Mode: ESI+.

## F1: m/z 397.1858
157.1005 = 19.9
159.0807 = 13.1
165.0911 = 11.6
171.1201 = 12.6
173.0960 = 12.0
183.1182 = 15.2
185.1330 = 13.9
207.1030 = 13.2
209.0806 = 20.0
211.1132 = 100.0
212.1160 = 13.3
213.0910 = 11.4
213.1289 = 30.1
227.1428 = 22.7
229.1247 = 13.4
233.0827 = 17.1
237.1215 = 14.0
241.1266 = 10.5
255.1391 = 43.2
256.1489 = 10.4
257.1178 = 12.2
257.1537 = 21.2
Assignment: Assigned ions: 255.1391 C17H19O2+, 213.1289 C15H17O+, 211.1132 C15H15O+. Ion C20H29O8+, likely [M+H]+ of C20H28O8; structure open. Elutes at 210 s.

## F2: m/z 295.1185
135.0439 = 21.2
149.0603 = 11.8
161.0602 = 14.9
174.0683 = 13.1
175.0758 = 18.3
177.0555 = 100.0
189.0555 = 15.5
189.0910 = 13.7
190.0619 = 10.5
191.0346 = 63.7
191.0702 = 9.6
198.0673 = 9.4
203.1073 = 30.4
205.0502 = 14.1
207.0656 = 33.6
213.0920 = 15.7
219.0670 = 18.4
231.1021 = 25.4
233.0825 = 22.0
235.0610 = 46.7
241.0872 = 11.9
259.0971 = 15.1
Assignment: Peaks explained: 235.0610 C12H11O5+, 207.0656 C11H11O4+, 191.0346 C10H7O4+, 177.0555 C10H9O3+. C15H18O6, [M+H]+: 3-(2,4-dihydroxypentyl)-8-hydroxy-6-methoxyisochromen-1-one or an isomer (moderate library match). c1(O)cc(OC)cc2cc(CC(O)CC(C)O)oc(=O)c12. Elutes at 215 s.

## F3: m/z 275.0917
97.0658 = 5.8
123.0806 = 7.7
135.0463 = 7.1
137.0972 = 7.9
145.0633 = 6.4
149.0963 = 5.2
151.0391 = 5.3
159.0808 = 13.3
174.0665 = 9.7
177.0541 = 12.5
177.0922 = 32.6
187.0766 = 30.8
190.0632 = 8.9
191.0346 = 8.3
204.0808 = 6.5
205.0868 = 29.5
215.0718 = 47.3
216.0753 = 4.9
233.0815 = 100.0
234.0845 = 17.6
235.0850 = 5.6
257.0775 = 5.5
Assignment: Fragment formulas: 233.0815 C13H13O4+, 215.0718 C13H11O3+. Ion formula C15H15O5+; adduct and structure open. Elutes at 217 s.

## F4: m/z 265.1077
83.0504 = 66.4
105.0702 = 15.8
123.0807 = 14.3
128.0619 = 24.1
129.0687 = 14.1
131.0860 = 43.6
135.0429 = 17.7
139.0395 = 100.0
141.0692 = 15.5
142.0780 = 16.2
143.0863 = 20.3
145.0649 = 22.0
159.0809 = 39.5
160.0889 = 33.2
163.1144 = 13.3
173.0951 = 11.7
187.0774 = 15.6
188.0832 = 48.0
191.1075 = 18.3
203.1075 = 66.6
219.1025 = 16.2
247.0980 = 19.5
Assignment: Fragment formulas: 203.1075 C13H15O2+, 139.0395 C7H7O3+, 131.0860 C10H11+, 83.0504 C5H7O+. Ion C14H17O5+, likely [M+H]+ of C14H16O5; structure open. Elutes at 219 s.
Chance of each structure for C14H16O5 [M+H]+: Infectopyrone, COc1cc(C(C)=CC(C)=CC(=O)O)oc(=O)c1C 0.19; none of these 0.81

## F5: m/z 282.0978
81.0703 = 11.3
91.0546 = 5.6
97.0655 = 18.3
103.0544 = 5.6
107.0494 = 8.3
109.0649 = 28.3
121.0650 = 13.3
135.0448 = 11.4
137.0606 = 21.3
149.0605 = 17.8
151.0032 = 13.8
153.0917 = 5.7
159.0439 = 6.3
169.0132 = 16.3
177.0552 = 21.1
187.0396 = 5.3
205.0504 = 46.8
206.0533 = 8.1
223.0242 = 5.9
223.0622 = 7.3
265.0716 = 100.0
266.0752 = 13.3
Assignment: Assigned ions: 265.0716 C13H13O6+, 205.0504 C11H9O4+. Ion formula probably C13H16NO6+. Elutes at 222 s.

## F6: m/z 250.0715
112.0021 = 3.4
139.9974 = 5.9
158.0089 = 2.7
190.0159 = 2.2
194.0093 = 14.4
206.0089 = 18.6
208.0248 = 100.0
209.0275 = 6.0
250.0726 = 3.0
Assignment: Ion formula probably C12H12NO5+. This ion alone may not settle the call. Elutes at 223 s.

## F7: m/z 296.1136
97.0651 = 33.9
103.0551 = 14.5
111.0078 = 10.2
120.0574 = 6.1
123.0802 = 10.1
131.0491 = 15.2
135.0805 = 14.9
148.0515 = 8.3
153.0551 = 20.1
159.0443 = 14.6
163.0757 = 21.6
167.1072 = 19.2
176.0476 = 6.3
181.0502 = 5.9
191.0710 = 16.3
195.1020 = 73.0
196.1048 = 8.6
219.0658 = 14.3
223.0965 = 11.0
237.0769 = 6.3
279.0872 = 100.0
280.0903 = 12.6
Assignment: Assigned ions: 279.0872 C14H15O6+, 195.1020 C11H15O3+, 167.1072 C10H15O2+, 163.0757 C10H11O2+, 153.0551 C8H9O3+, 97.0651 C6H9O+. Ion C14H18NO6+, likely [M+NH4]+ of C14H14O6; structure open. Elutes at 231 s.

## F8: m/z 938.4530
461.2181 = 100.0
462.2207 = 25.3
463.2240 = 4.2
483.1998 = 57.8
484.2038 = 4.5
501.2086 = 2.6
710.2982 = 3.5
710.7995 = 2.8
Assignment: No confident match or formula. Elutes at 234 s.

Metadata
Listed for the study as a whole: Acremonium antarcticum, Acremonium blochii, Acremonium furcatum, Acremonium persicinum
MS platform: impact HD
Preparation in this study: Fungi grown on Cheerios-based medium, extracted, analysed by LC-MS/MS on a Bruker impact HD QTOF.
Medium: Cheerios-based medium
Method: LC-MS/MS, Bruker impact HD
Study: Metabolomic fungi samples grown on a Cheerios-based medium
